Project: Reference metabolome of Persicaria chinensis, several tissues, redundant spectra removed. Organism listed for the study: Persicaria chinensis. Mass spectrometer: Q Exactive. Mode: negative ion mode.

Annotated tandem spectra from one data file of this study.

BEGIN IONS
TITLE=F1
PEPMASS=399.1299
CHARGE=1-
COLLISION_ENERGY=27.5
55.0188 3
57.0346 6 C3H5O-
59.0138 16 C2H3O2-
67.0189 6 C4H3O-
68.9984 8 C3HO2-
69.0345 4 C4H5O-
71.0139 43 C3H3O2-
73.0295 3
83.0139 5 C4H3O2-
85.0296 51 C4H5O2-
87.0089 14 C3H3O3-
89.0244 4
91.0554 45 C7H7-
93.0348 3
95.0139 9 C5H3O2-
101.0244 5 C4H5O3-
103.0039 3
111.0087 7 C5H3O3-
113.0246 58 C5H5O3-
117.0348 17 C8H5O-
125.0245 4
129.0196 5 C5H5O4-
135.0454 67 C8H7O2-
136.0483 3
139.0036 5
159.0456 3
193.0329 4
205.0718 19 C8H13O6- (loss of C10H10O4)
237.0230 4
249.0616 8 C9H13O8- (loss of C9H10O2)
251.1130 6 C10H19O7- (loss of C8H4O3)
263.0773 49 C10H15O8- (loss of C8H8O2)
264.0810 3
281.0881 100 C10H17O9- (loss of C8H6O)
282.0917 6
399.1296 40 C18H23O10- precursor
END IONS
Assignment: Ion formula C18H23O10-; adduct and structure open. (p = 0.97)

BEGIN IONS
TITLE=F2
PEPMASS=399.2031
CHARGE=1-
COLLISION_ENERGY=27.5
55.0187 2 C3H3O-
57.0345 2 C3H5O-
58.0058 4
59.0139 100 C2H3O2-
71.0139 74 C3H3O2-
72.9930 8 C2HO3-
73.0297 5 C3H5O2-
80.9445 2
83.0142 6 C4H3O2-
85.0297 18 C4H5O2-
88.0406 3
89.0246 69 C3H5O3-
92.0507 2
95.0141 6 C5H3O2-
99.0090 4
101.0245 47 C4H5O3-
111.0086 2
113.0246 31 C5H5O3-
119.0352 40 C4H7O4-
121.1025 5
125.0246 4
131.0352 4 C5H7O4-
137.0241 6
143.0348 3 C6H7O4-
149.0461 3
161.0452 11 C6H9O5-
175.1491 15
179.0560 7 C6H11O6-
219.1387 27 C14H19O2- (loss of C6H12O6)
237.1498 5 C14H21O3- (loss of C6H10O5)
262.2161 2
399.2012 56 C20H31O8- precursor
END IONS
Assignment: Level 3: related to the [M-H]- ion of Hydroxytyrosol 1-O-glucoside, OCC1OC(OCCc2ccc(O)c(O)c2)C(O)C(O)C1O, with +C6H12 (+84.0939 Da). Ion C20H31O8-, neutral C20H32O8. Treat the relationship as a lead only.

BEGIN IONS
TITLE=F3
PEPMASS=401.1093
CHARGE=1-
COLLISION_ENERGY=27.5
57.0343 5 C3H5O-
59.0139 17 C2H3O2-
68.9738 15
68.9780 4
71.0139 26 C3H3O2-
72.9929 5 C2HO3-
73.0294 2 C3H5O2-
75.0088 22 C2H3O3-
83.0138 3 C4H3O2-
85.0296 29 C4H5O2-
87.0089 11 C3H3O3-
89.0244 5 C3H5O3-
93.0342 2
95.0139 8 C5H3O2-
99.0090 12 C4H3O3-
103.0035 2
107.0504 15 C7H7O-
113.0247 35 C5H5O3-
115.0036 5 C4H3O4-
117.0196 3 C4H5O4-
121.0297 3 C7H5O2-
123.0449 7 C7H7O2-
125.0242 4 C6H5O3-
133.0297 10 C8H5O2-
137.0247 4 C7H5O3-
150.0322 4
151.0403 25 C8H7O3-
165.0550 4 C9H9O3-
169.0144 5 C7H5O5-
175.0249 4 C6H7O6-
237.0410 3 C11H9O6- (loss of C6H12O5)
249.0375 2
249.0620 35 C9H13O8- (loss of C8H8O3)
267.0723 62 C9H15O9- (loss of C8H6O2)
268.0753 3
401.1078 100 C17H21O11- precursor
END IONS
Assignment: Ion formula C17H21O11-; adduct and structure open. (p = 1.00)

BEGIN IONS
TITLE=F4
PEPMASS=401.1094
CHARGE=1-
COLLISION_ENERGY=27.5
71.0139 12 C3H3O2-
87.0088 53 C3H3O3-
113.0245 7 C5H5O3-
123.0091 7
125.0246 9 C6H5O3-
161.0249 12 C9H5O3-
163.0400 30 C9H7O3-
164.0482 18 C9H8O3-•
165.0553 7 C9H9O3-
166.0279 8
175.0401 6 C10H7O3-
176.0480 10 C10H8O3-•
178.0634 21 C10H10O3-•
179.0349 13 C9H7O4-
179.0712 32 C10H11O3-
181.0513 8 C9H9O4-
191.0354 25 C10H7O4-
191.0711 7 C11H11O3-
193.0508 8 C10H9O4-
194.0587 8
203.0346 8 C11H7O4- (loss of C6H14O7)
205.0512 9 C11H9O4- (loss of C6H12O7)
206.0578 8
209.0818 10 C11H13O4- (loss of C6H8O7)
229.0140 7
247.0241 8
251.0923 6 C13H15O5- (loss of C4H6O6)
262.0483 12 C13H10O6-•
265.0724 65 C13H13O6- (loss of C4H8O5)
275.0205 12
277.0728 32 C14H13O6- (loss of C3H8O5)
295.0824 94 C14H15O7- (loss of C3H6O4)
301.0002 10
355.1030 15 C16H19O9- (loss of CH2O2)
383.0969 9
401.1091 100 C17H21O11- precursor
END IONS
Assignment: Ion formula C17H21O11-; adduct and structure open. (p = 0.98)

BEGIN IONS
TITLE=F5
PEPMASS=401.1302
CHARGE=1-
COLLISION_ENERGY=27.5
59.0139 43 C2H3O2-
61.9884 31
71.0138 47 C3H3O2-
72.9931 15 C2HO3-
78.9588 8
85.0295 20 C4H5O2-
87.0089 39 C3H3O3-
88.9883 34 C2HO4-
89.0244 30 C3H5O3-
101.0246 16 C4H5O3-
111.0088 64 C5H3O3-
113.0247 14 C5H5O3-
115.0040 53 C4H3O4-
119.0350 9 C4H7O4-
119.0427 6
133.0143 100 C4H5O5-
179.0562 19 C6H11O6-
191.0199 61 C6H7O7-
221.7514 8
257.1880 6
341.1097 48 C12H21O11- (loss of C2H4O2)
376.0899 7
END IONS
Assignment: Ion formula C14H25O13-; adduct and structure open. (p = 0.99)

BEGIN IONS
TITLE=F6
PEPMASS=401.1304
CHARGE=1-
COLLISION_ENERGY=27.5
59.0138 79 C2H3O2-
61.9883 26
71.0139 84 C3H3O2-
87.0092 30 C3H3O3-
88.9882 59 C2HO4-
89.0246 69 C3H5O3-
101.0245 41 C4H5O3-
111.0089 35 C5H3O3-
115.0041 32 C4H3O4-
119.0353 28 C4H7O4-
128.0490 16
133.0148 70 C4H5O5-
179.0344 18 C9H7O4-
179.0563 37 C6H11O6-
191.0203 51 C6H7O7-
265.0719 44 C13H13O6- (loss of CH12O7)
292.2173 17
341.1096 100 C12H21O11- (loss of C2H4O2)
END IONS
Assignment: Ion formula C14H25O13-; adduct and structure open. (p = 0.99)

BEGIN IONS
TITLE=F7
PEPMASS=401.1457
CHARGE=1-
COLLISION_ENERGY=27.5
55.0187 1 C3H3O-
58.0296 1
59.0138 4 C2H3O2-
67.0189 1 C4H3O-
71.0139 4 C3H3O2-
72.9931 1 C2HO3-
73.0294 2 C3H5O2-
78.9590 2
79.0189 1 C5H3O-
83.0138 1 C4H3O2-
85.0297 2 C4H5O2-
87.0085 1
95.0140 2 C5H3O2-
97.0296 1
101.0245 5 C4H5O3-
107.0140 4
111.0090 3 C5H3O3-
113.0246 2 C5H5O3-
119.0502 1 C8H7O-
123.0089 16
124.0166 1
125.0246 14 C6H5O3-
127.0039 1 C5H3O4-
136.9881 2
139.0039 7
140.0119 4 C6H4O4-•
141.0198 2 C6H5O4-
151.0039 14
163.0400 1 C9H7O3-
165.0559 1 C9H9O3-
168.0064 5 C7H4O5-•
169.0144 18 C7H5O5-
170.0174 1
211.1087 1
313.0562 1 C13H13O9- (loss of C5H12O)
401.1453 100 C18H25O10- precursor
END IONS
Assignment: Likely formula C18H26O10 ([M-H]-, ion C18H25O10-). (p = 1.00)

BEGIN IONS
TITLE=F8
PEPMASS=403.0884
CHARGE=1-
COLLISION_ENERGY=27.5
55.0188 3
57.0345 15 C3H5O-
59.0138 6 C2H3O2-
68.9983 1
71.0138 4 C3H3O2-
72.9933 2
75.0087 2
78.9591 1
83.0139 5 C4H3O2-
84.0218 2
85.0296 100 C4H5O2-
86.0332 2
87.0088 2
96.9605 2
99.0087 1
101.0246 2
103.0041 1
108.0221 3
111.0089 6 C5H3O3-
125.0248 1
129.0195 23 C5H5O4-
135.0454 27 C8H7O2-
136.0171 3
137.0244 2
147.0302 12 C5H7O5-
151.0401 2
152.0115 2
173.0096 2
191.0199 26 C6H7O7-
205.0356 9 C7H9O7- (loss of C9H10O5)
209.0306 3
210.9918 2
211.0608 2
223.0461 21 C7H11O8- (loss of C9H8O4)
223.0675 1
403.0885 2 C16H19O12- precursor
END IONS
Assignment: Likely formula C16H20O12 ([M-H]-, ion C16H19O12-). (p = 0.98).
Ranked candidates for C16H20O12 [M-H]-: COc1cc(C(O)CC(=O)OC(C(=O)O)C(O)C(O)C(O)C(=O)O)ccc1O (in silico), p=0.11; COc1cc(CCC(=O)OC(C(=O)O)C(O)C(O)C(O)C(=O)O)c(O)cc1O (in silico), p=0.03; not listed, p=0.86

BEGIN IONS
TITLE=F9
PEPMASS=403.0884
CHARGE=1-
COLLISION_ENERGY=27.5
55.0189 2
57.0345 15 C3H5O-
59.0139 5 C2H3O2-
66.0172 1
71.0138 6 C3H3O2-
75.0088 3
83.0140 6 C4H3O2-
84.0216 2
84.9117 1
85.0296 100 C4H5O2-
86.0333 2
93.1095 1
99.0087 1
101.0246 3
109.0299 2
111.0089 12 C5H3O3-
129.0195 29 C5H5O4-
135.0455 29 C8H7O2-
136.0170 3
137.0242 2
147.0303 9 C5H7O5-
151.0403 4 C8H7O3-
182.9757 1
191.0201 19 C6H7O7-
205.0352 17 C7H9O7- (loss of C9H10O5)
209.0303 3
211.0621 2
223.0459 28 C7H11O8- (loss of C9H8O4)
258.7594 1
315.3695 1
END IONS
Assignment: Likely formula C16H20O12 ([M-H]-, ion C16H19O12-). (p = 0.98).
Ranked candidates for C16H20O12 [M-H]-: COc1cc(C(O)CC(=O)OC(C(=O)O)C(O)C(O)C(O)C(=O)O)ccc1O (in silico), p=0.11; COc1cc(CCC(=O)OC(C(=O)O)C(O)C(O)C(O)C(=O)O)c(O)cc1O (in silico), p=0.03; not listed, p=0.86

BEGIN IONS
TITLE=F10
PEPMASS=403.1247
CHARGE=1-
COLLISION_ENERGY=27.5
59.0139 13 C2H3O2-
67.0187 1 C4H3O-
69.0344 1 C4H5O-
70.9987 1
71.0138 8 C3H3O2-
72.9930 1 C2HO3-
73.0293 2 C3H5O2-
78.9590 3
79.0191 1
83.0137 2 C4H3O2-
85.0295 5 C4H5O2-
87.0088 1
89.0244 2 C3H5O3-
95.0137 2 C5H3O2-
97.0293 1
99.0088 1 C4H3O3-
101.0247 6 C4H5O3-
107.0140 5
111.0091 4 C5H3O3-
113.0247 3 C5H5O3-
123.0090 20
125.0246 18 C6H5O3-
127.0037 1 C5H3O4-
136.9878 2
137.0242 1
139.0039 8
140.0123 4 C6H4O4-•
141.0192 3 C6H5O4-
151.0038 14
161.0459 1 C6H9O5-
168.0062 5 C7H4O5-•
169.0144 23 C7H5O5-
170.0172 1
211.0249 1 C9H7O6- (loss of C8H16O5)
313.0569 1 C13H13O9- (loss of C4H10O2)
403.1232 100 C17H23O11- precursor
END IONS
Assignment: Likely formula C17H24O11 ([M-H]-, ion C17H23O11-). (p = 0.99).
Ranked candidates for C17H24O11 [M-H]-: CC(O)C(C)OC1OC(COC(=O)c2cc(O)c(O)c(O)c2)C(O)C(O)C1O (in silico), p=0.15; not listed, p=0.85

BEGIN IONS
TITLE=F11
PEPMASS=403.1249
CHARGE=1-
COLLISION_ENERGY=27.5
59.0138 22 C2H3O2-
71.0138 16 C3H3O2-
78.9591 4
83.0137 4
85.0297 4
89.0245 19 C3H5O3-
95.0141 5 C5H3O2-
101.0246 10 C4H5O3-
111.0089 3
113.0246 4 C5H5O3-
119.0351 7 C4H7O4-
121.0294 2
123.0090 16
125.0244 4
127.0039 2
136.9884 3
137.0244 5 C7H5O3-
138.0327 8
139.0038 11
152.0117 3
152.0480 2
153.0558 3
165.0194 10 C8H5O4-
167.0351 3
169.0140 5 C7H5O5-
179.0351 3
180.0427 5
193.0143 24 C9H5O5-
195.0666 2
207.0303 3
208.0378 42 C10H8O5-•
209.0415 3
223.0613 100 C11H11O5- (loss of C6H12O6)
224.0644 7
251.0775 7 C9H15O8- (loss of C8H8O3)
403.1267 3 C17H23O11- precursor
END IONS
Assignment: Likely formula C17H24O11 ([M-H]-, ion C17H23O11-). (p = 1.00).
Ranked candidates for C17H24O11 [M-H]-: COc1cc(C(=O)C(O)COC2OC(CO)C(O)C(O)C2O)cc(OC)c1O (in silico), p=0.20; not listed, p=0.80

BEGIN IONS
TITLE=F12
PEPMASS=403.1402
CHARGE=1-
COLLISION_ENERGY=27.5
78.9593 9
109.0296 6 C6H5O2-
121.0295 11 C7H5O2-
123.0092 3
124.0166 3
135.0452 5 C8H7O2-
136.0534 8
137.0246 6 C7H5O3-
139.0403 4
147.0454 18 C9H7O2-
148.0526 4
150.0327 7
151.0402 16 C8H7O3-
159.0457 8 C10H7O2-
160.0531 10 C10H8O2-•
161.0606 8 C10H9O2-
162.0323 21 C9H6O3-•
163.0403 42 C9H7O3-
164.0471 5
168.0425 4
175.0768 13 C11H11O2-
176.0481 7
177.0558 14 C10H9O3-
178.0633 5
179.0350 6 C9H7O4-
195.0306 4
209.0821 4 C11H13O4- (loss of C10H10O4)
283.0619 4 C16H11O5- (loss of C5H12O3)
284.0692 5
299.0927 17 C17H15O5- (loss of C4H8O3)
313.1080 7 C18H17O5- (loss of C3H6O3)
314.1161 20 C18H18O5-•
329.1389 8 C19H21O5- (loss of C2H2O3)
359.1503 100 C20H23O6- (loss of CO2)
360.1534 10
403.1387 17 C21H23O8- precursor
END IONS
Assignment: Likely formula C21H24O8 ([M-H]-, ion C21H23O8-). (p = 0.75)

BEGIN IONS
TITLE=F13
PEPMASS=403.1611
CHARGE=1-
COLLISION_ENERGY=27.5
57.0345 8 C3H5O-
59.0138 100 C2H3O2-
71.0139 14 C3H3O2-
73.0294 14 C3H5O2-
83.0139 11 C4H3O2-
85.0297 8 C4H5O2-
89.0248 4 C3H5O3-
99.0456 3
101.0244 7 C4H5O3-
113.0246 12 C5H5O3-
119.0870 4
137.0244 5 C7H5O3-
137.0976 7 C9H13O-
161.0979 7 C11H13O-
163.0759 3
169.0153 4 C7H5O5-
179.1077 8 C11H15O2-
181.0874 37 C10H13O3-
197.1185 80 C11H17O3-
198.1228 5
223.0973 9 C12H15O4- (loss of C6H12O6)
241.1084 93 C12H17O5- (loss of C6H10O5)
242.1119 5
256.7502 2
283.1180 9
343.1415 4
END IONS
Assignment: Ion formula C18H27O10-; adduct and structure open. (p = 1.00)

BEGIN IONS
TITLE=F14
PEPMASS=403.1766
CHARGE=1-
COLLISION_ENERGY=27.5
61.9882 20
99.0819 8 C6H11O-
111.0091 15 C5H3O3-
117.0347 29 C8H5O-
139.0042 9
148.0168 14
154.8159 7
161.0247 100 C9H5O3-
162.0299 12
165.0927 7 C10H13O2-
189.0195 19
203.1078 12 C13H15O2-
219.1029 18 C13H15O3- (loss of C9H12O4)
223.0974 21 C12H15O4- (loss of C10H12O3)
247.0970 14 C14H15O4- (loss of C8H12O3)
260.1057 24 C15H16O4-•
287.2007 9
291.0876 33 C15H15O6- (loss of C7H12O)
315.1972 17 C20H27O3- (loss of C2O4)
331.1918 31 C20H27O4- (loss of C2O3)
359.1871 47 C21H27O5- (loss of CO2)
END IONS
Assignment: Ion formula C22H27O7-; adduct and structure open. (p = 0.99)

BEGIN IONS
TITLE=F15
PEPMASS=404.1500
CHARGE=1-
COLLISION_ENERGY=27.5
58.0298 11 C2H4NO-
74.0248 25 C2H4NO2-
84.0455 2
86.0249 6 C3H4NO2-
87.0565 7 C3H7N2O-
90.0021 4
97.0408 4
99.0565 19 C4H7N2O-
101.0722 3 C4H9N2O-
112.0412 3
113.0362 2 C4H5N2O2-
125.0358 2 C5H5N2O2-
127.0515 5 C5H7N2O2-
128.0356 61 C5H6NO3-
135.0568 7 C7H7N2O-
141.0670 5 C6H9N2O2-
143.0464 85 C5H7N2O3-
145.0622 5 C5H9N2O3-
146.0460 10 C5H8NO4-
153.0672 4 C7H9N2O2-
160.0076 20
166.0982 2 C8H12N3O-
167.0464 5 C7H7N2O3-
167.0819 2 C8H11N2O2-
177.0341 9
179.0464 17 C8H7N2O3-
185.0568 3 C7H9N2O4-
197.0565 3 C8H9N2O4-
210.0883 15 C9H12N3O3- (loss of C7H14O4S)
242.0780 2 C9H12N3O5- (loss of C7H14O2S)
254.0784 32 C10H12N3O5- (loss of C6H14O2S)
272.0894 37 C10H14N3O6- (loss of C6H12OS)
273.0927 3
288.0661 11
306.0768 100
307.0804 6
END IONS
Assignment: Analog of S-hexyl-glutathione (CCCCCCSCC(NC(=O)CCC(N)C(=O)O)C(=O)NCC(=O)O); mass difference +13.9793, +O -H2. Formula C16H27N3O7S, [M-H]-. The formula is firmer than the structure.

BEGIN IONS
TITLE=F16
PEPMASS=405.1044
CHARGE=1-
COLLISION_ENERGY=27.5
59.0139 9 C2H3O2-
61.9881 2
71.0138 8 C3H3O2-
72.9929 1 C2HO3-
73.0296 1 C3H5O2-
79.0189 1 C5H3O-
83.0139 1 C4H3O2-
85.0295 2 C4H5O2-
87.0089 1 C3H3O3-
89.0245 6 C3H5O3-
95.0138 3 C5H3O2-
96.9599 1
97.0296 1 C5H5O2-
99.0089 1 C4H3O3-
101.0244 9 C4H5O3-
107.0139 5
109.0299 1 C6H5O2-
111.0089 2 C5H3O3-
113.0245 4 C5H5O3-
119.0351 1 C4H7O4-
123.0090 20
125.0246 18 C6H5O3-
139.0039 6
140.0114 2 C6H4O4-•
141.0194 2 C6H5O4-
151.0038 18
153.0191 2 C7H5O4-
161.0452 1 C6H9O5-
167.0350 1 C8H7O4-
168.0064 2 C7H4O5-•
169.0144 19 C7H5O5-
170.0173 1
253.0355 2 C11H9O7- (loss of C5H12O5)
253.0922 1
313.0565 7 C13H13O9- (loss of C3H8O3)
405.1041 100 C16H21O12- precursor
END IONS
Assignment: Likely formula C16H22O12 ([M-H]-, ion C16H21O12-). (p = 1.00)

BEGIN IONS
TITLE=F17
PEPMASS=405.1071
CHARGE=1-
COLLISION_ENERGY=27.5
70.0298 2 C3H4NO-
82.0299 5 C4H4NO-
83.0140 3 C4H3O2-
91.0555 2 C7H7-
92.0507 16 C6H6N-
98.0249 22 C4H4NO2-
110.0250 2 C5H4NO2-
111.0328 5 C5H5NO2-•
117.0348 3 C8H5O-
118.0665 4 C8H8N-
130.0663 9 C9H8N-
135.0321 3 C7H5NO2-•
136.0408 7
146.0614 5 C9H8NO-
173.0730 4
174.0562 18 C10H8NO2-
176.0335 13 C7H5F3NO-
184.0772 4 C12H10NO-
190.0120 3
198.0175 5 C9H3F3NO-
198.0540 4 C10H7F3N-
200.0721 7 C12H10NO2-
202.0875 11 C12H12NO2-
213.0650 3 C10H8F3N2- (loss of C10H8O4)
218.0462 6 C11H8NO4- (loss of C9H8F3N)
220.0230 7 C8H5F3NO3- (loss of C12H11NO)
224.0688 4 C12H9F3N- (loss of C8H7NO4)
268.0594 10 C13H9F3NO2- (loss of C7H7NO2)
269.0553 3 C12H8F3N2O2- (loss of C8H8O2)
286.0696 5
312.0487 4
330.0603 6
343.1067 3 C19H14F3N2O- (loss of CH2O3)
361.1175 8 C19H16F3N2O2- (loss of CO2)
387.0945 3
405.1071 100 C20H16F3N2O4- precursor
END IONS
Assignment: Likely formula C20H17F3N2O4 ([M-H]-, ion C20H16F3N2O4-). (p = 0.97)

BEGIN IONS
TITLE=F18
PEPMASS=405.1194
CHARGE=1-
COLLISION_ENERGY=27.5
59.0137 4
69.0346 55
71.0136 2
79.0190 30 C5H3O-
81.0346 3
85.0296 4
95.0139 9
97.0296 35
107.0140 59
108.0223 9
109.0298 7
121.0296 6
123.0091 15
125.0246 56
126.0279 2
133.0295 3
135.0091 3
135.0453 3
136.0166 8
137.0248 5
149.0247 4
151.0038 73
152.0112 5
153.0196 16 C7H5O4-
161.0239 2
163.0402 10 C9H7O3-
169.0142 3
177.0194 11 C9H5O4-
191.0350 2
197.0610 5
242.0587 100 C14H10O4-•
243.0659 51 C14H11O4- (loss of C6H10O5)
244.0697 3
285.0775 5 C16H13O5- (loss of C4H8O4)
297.0614 16 C13H13O8- (loss of C7H8O)
405.1195 14 C20H21O9- precursor
END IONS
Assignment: Formula C20H22O9, ion [M-H]-. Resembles trichocarpin (O=C(OCc1ccccc1)c1cc(O)ccc1OC1OC(CO)C(O)C(O)C1O) but not peak for peak; possibly an isomer.
